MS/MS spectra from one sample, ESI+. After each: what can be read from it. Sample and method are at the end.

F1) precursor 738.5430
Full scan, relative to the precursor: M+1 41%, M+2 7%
378.2765 100 C19H41NO4P+
720.5321 56 C42H75NO6P+ (H2O lost)
198.1533 33
361.2736 29 C23H37O3+
200.0340 25 C11H6NO3+
283.7477 25
351.3990 12 C25H51+
313.7169 12
524.4598 10
414.2508 10 C22H39O5P+•
361.9527 10
462.9565 10
501.3547 10
197.9291 10
405.3571 9
441.9977 9
275.0478 9
217.1523 9
241.9386 9
628.1904 9
457.3610 9
410.9886 9
280.2998 9 C19H38N+
296.0254 9
665.3441 9
584.5394 9 C39H70NO2+ (C3H7O5P lost)
730.1042 8
266.0229 8
What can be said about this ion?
Ion formula probably C42H77NO7P+. Class: Glycerophospholipids. (p = 0.82). Observed at 9.4 min. Collision energy 35.

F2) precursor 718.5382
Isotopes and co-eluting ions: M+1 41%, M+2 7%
577.5182 100 C37H69O4+ (C2H8NO4P lost)
Best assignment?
The ion is C39H77NO8P+. Class: Glycerophospholipids. (p = 0.98). Observed at 9.5 min. Collision energy 35.

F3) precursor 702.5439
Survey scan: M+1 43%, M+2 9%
364.2610 100 C18H39NO4P+
365.2643 71
339.2894 36 C21H39O3+
685.5359 32
340.2927 31
390.2765 13 C20H41NO4P+
266.2845 12 C18H36N+
391.2799 11
267.2877 9
684.5327 6 C39H75NO6P+ (H2O lost)
313.2737 3
Which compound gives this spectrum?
The ion is C39H77NO7P+. Class: Glycerophospholipids. (p = 1.00). Observed at 10.9 min. Collision energy 35.

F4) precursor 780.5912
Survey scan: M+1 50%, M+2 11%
392.2916 100 C20H43NO4P+
393.2950 51
389.3044 46 C25H41O3+
390.3078 34
763.5820 28
294.3153 15 C20H40N+
762.5784 10 C45H81NO6P+ (H2O lost)
295.3187 8
283.7478 2
Annotation?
The ion is C45H83NO7P+. Class: Glycerophospholipids. (p = 0.97). Observed at 13.0 min. Collision energy 35.

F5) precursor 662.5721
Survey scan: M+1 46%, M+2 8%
341.3055 100 C21H41O3+
645.5459 56 C41H73O5+ (NH3 lost)
646.5490 47
342.3086 38
627.5354 24 C41H71O4+ (H2O + NH3 lost)
628.5387 22
287.2375 22 C20H31O+
361.2740 14 C23H37O3+
269.2270 10 C20H29+
647.5519 8
288.2408 7
362.2773 6
629.5419 4
270.2303 3
343.3112 2
551.3287 2
What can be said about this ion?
[M+NH4]+ of DG 18:0_20:4, C41H72O5 (rule-based lipid annotation). Double-bond positions are not determined. Observed at 13.3 min. Collision energy 35.

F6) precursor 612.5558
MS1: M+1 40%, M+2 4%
577.5187 100 C37H69O4+ (H2O + NH3 lost)
595.5291 38 C37H71O5+ (NH3 lost)
339.2893 33 C21H39O3+
313.2738 33 C19H37O3+
198.1487 6 C11H20NO2+
283.7482 5
200.0316 4
Best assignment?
[M+NH4]+ of DG 16:0_18:1, C37H70O5 (rule-based lipid annotation). Double-bond positions are not determined. Observed at 13.6 min. Collision energy 35.

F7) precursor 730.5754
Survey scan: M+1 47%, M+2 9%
392.2923 100 C20H43NO4P+
339.2895 27 C21H39O3+
712.5640 18 C41H79NO6P+ (H2O lost)
294.3158 12 C20H40N+
Annotation?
The ion is C41H81NO7P+. Class: Glycerophospholipids. (p = 0.95). Observed at 14.0 min. Collision energy 35.

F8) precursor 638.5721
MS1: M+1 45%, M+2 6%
603.5342 100 C39H71O4+ (H2O + NH3 lost)
341.3051 68 C21H41O3+
337.2737 31 C21H37O3+
419.3992 24
621.5446 22 C39H73O5+ (NH3 lost)
604.5381 20
283.7482 9
275.1758 8
621.5104 7
198.1436 7
200.0375 5
622.5475 3
342.3095 3
176.9431 2
297.8607 2
280.7873 2
273.1394 2
207.9507 2
294.3629 2
625.5411 2
339.2890 2
What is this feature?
Lipid: DG 18:0_18:2 (C39H72O5, [M+NH4]+). Observed at 14.1 min. Collision energy 35.

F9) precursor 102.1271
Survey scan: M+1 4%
102.1273 100 C6H16N+ precursor
60.0802 8 C3H10N+ (C3H6 lost)
70.9374 1
88.9021 1
What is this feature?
The ion is C6H16N+. Class: Organonitrogen compounds. (p = 0.91). Observed at 15.7 min. Collision energy 35.

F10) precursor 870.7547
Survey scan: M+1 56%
853.7258 100 C55H97O6+ (NH3 lost)
573.4858 53 C37H65O4+
597.4856 37 C39H65O4+
575.5014 33 C37H67O4+
599.5015 30 C39H67O4+
283.7471 13
835.7145 10 C55H95O5+ (H2O + NH3 lost)
571.4682 6
800.1227 5
601.5181 4
437.8630 3
538.1646 3
334.2875 3
364.0675 3
300.0856 3
584.5678 3
643.9374 2
673.9095 2
251.0002 2
348.8688 2
362.0442 2
512.5501 2
357.9289 2
808.4065 2
439.7077 2
367.0343 2
339.3202 2
232.2960 2
What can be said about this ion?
triacylglycerol; TG 52:5; C55H96O6; [M+NH4]+. Observed at 16.3 min. Collision energy 35.

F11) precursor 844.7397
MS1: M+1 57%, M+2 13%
828.7144 100
550.4894 52
572.4745 35
283.7476 33
574.4896 32
549.4847 25 C35H65O4+
810.7057 22 C53H94O5+•
548.4738 19
600.5065 17
573.4879 17 C37H65O4+
800.1275 16
602.5201 16
576.5048 16
571.4682 15
579.0471 11
575.5032 10 C37H67O4+
281.9605 10
264.9340 10
444.9801 10
700.6325 10
589.0296 10
634.0112 10
437.8655 9
609.1991 9
739.4528 9
630.1751 9
568.5974 9
244.9043 9
Annotation?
Lipid: TG 50:4 (C53H94O6, [M+NH4]+). Observed at 16.4 min. Collision energy 35.

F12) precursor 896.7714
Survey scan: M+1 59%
879.7429 100 C57H99O6+ (NH3 lost)
599.5023 44 C39H67O4+
601.5182 30 C39H69O4+
597.4869 24 C39H65O4+
861.7322 12 C57H97O5+ (H2O + NH3 lost)
575.5021 10 C37H67O4+
283.7476 8
623.5024 5 C41H67O4+
603.5322 4
625.5182 3
800.1350 3
839.1907 2
437.8643 2
890.2144 2
408.0610 2
861.5815 2
501.7753 2
541.9466 2
247.2186 2
419.0475 2
What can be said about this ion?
triacylglycerol; TG 54:6; C57H98O6; [M+NH4]+. Observed at 16.4 min. Collision energy 35.

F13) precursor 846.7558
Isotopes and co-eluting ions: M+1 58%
550.4894 100
574.4893 91
576.5049 71
830.7299 67
549.4859 56 C35H65O4+
573.4860 47 C37H65O4+
602.5208 40
575.5015 38 C37H67O4+
548.4739 33
547.4702 18 C35H63O4+
601.5172 15 C39H69O4+
283.7473 14
812.7184 13
578.5209 7
437.8637 5
518.7486 4
577.5191 4
538.3712 4
310.1797 4
229.1285 4
745.5425 4
288.9231 3
750.0231 3
222.7846 3
451.6591 3
380.0902 3
352.0988 3
290.8884 3
Annotation?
[M+NH4]+ of TG 50:3, C53H96O6 (rule-based lipid annotation). Only the total of carbons and double bonds is known. Observed at 16.6 min. Collision energy 35.

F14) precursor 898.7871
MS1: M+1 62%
882.7615 100
578.5211 96
577.5178 78 C37H69O4+
626.5211 26
600.5057 21
625.5178 19 C41H69O4+
881.7592 19 C57H101O6+ (NH3 lost)
599.5016 18 C39H67O4+
602.5211 17
601.5179 14 C39H69O4+
283.7480 9
864.7513 8
575.5029 7 C37H67O4+
576.5049 6
603.5325 5 C39H71O4+
598.4888 5
604.5369 4
800.1146 4
437.8648 4
339.2891 4
863.7524 4
281.2780 3
376.0455 3
381.9354 3
262.7625 3
354.6510 3
574.6498 3
438.2017 3
What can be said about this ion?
[M+NH4]+ of TG 54:5, C57H100O6 (rule-based lipid annotation). Observed at 16.7 min. Collision energy 35.

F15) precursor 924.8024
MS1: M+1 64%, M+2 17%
577.5178 100 C37H69O4+
603.5336 55 C39H71O4+
907.7741 44 C59H103O6+ (NH3 lost)
283.7473 17
625.5188 14 C41H69O4+
651.5341 13 C43H71O4+
623.5016 11 C41H67O4+
627.5349 9 C41H71O4+
605.5473 8 C39H73O4+
889.7638 7 C59H101O5+ (H2O + NH3 lost)
618.5797 6 C40H76NO3+
800.1066 6
313.2655 4
488.9362 4
642.0181 4
270.3397 4
291.1461 4
366.1980 4
917.1451 4
253.2464 4
372.3752 4
429.3256 4
347.9807 3
288.7966 3
337.2748 3
295.2437 3
772.9113 3
250.9918 3
What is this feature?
[M+NH4]+ of TG 56:6, C59H102O6 (rule-based lipid annotation). Observed at 16.9 min. Collision energy 35.

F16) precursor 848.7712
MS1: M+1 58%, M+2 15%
575.5021 100 C37H67O4+
577.5177 62 C37H69O4+
549.4864 57 C35H65O4+
551.5023 53 C35H67O4+
603.5328 12 C39H71O4+
283.7477 12
592.5980 5
606.6212 4
313.2738 4
260.7238 4
605.5482 4
221.1574 4
734.0702 4
628.9434 4
442.0191 4
758.4888 4
611.6073 4
265.1155 4
548.6011 4
285.0286 3
437.8630 3
431.8989 3
500.9281 3
474.9008 3
304.9357 3
530.4669 3
442.8771 3
544.4296 3
Which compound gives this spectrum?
[M+NH4]+ of TG 50:2, C53H98O6 (rule-based lipid annotation). Observed at 17.0 min. Collision energy 35.

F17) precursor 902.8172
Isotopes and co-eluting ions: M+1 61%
603.5328 100 C39H71O4+
604.5360 43
283.7473 27
601.5161 23 C39H69O4+
885.7903 17 C57H105O6+ (NH3 lost)
605.5483 17 C39H73O4+
602.5206 9
606.5521 9
886.7899 8
499.9217 7
555.2272 7
654.9454 7
381.0720 6
266.1644 6
761.1765 6
726.0204 6
833.8273 6
473.6799 6
330.7706 6
786.6869 6
426.0016 6
573.6517 6
603.8229 6
548.2799 5
291.0058 5
259.7724 5
398.9935 5
844.5752 5
What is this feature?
triacylglycerol; TG 54:3; C57H104O6; [M+NH4]+. Observed at 17.1 min. Collision energy 35.

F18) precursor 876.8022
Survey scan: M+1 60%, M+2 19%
578.5212 100
604.5367 56
577.5178 53 C37H69O4+
603.5337 24 C39H71O4+
283.7473 22
576.5043 16
580.5370 13
606.5537 9
450.1291 7
597.4831 7
800.0984 6
769.1454 6
512.9835 6
763.5511 6
689.7886 5 C49H101+ (C6H5NO6 lost)
799.6591 5
245.2387 5
293.9496 5
519.7169 5
678.4193 5
480.9143 5
845.9017 5
403.2501 5
490.1473 5
500.7592 5
442.1242 5
446.3391 5
779.2503 4
What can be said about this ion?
[M+NH4]+ of TG 52:2, C55H102O6 (rule-based lipid annotation). Observed at 17.3 min. Collision energy 35.

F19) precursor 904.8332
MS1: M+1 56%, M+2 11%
606.5524 100
605.5490 58 C39H73O4+
604.5366 56
603.5331 35 C39H71O4+
283.7477 13
888.8098 7
578.5219 7
632.5673 5
800.1009 4
437.8646 3
369.4384 3
651.2957 3
327.1263 3
380.7003 3
829.7481 3
576.6434 3
283.8511 3
362.1494 3
314.8762 3
722.4266 3
722.3459 3
261.2292 3
345.1348 3
400.1512 3
587.2533 3
246.8773 3
466.7443 3
405.9830 2
Annotation?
[M+NH4]+ of TG 54:2, C57H106O6 (rule-based lipid annotation). Observed at 17.4 min. Collision energy 35.

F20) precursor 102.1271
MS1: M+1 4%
102.1274 100 C6H16N+ precursor
60.0802 8 C3H10N+ (C3H6 lost)
70.9375 1
88.9002 1
Annotation?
The ion is C6H16N+. Class: Organonitrogen compounds. (p = 0.91). Observed at 17.9 min. Collision energy 35.

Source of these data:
Mass spectrometer: Thermo LTQ XL
Method: reversed phase C18 UPLC, LTQ XL
Run type: pooled QC
This injection: chromatography: Reversed phase; ACQUITY UPLC BEH C18 (50 x 2.1mm,1.7um); material: Lung
Dataset: Tissue Lipidomic Profiling for Detection of Non-Small Cell Lung Cancer
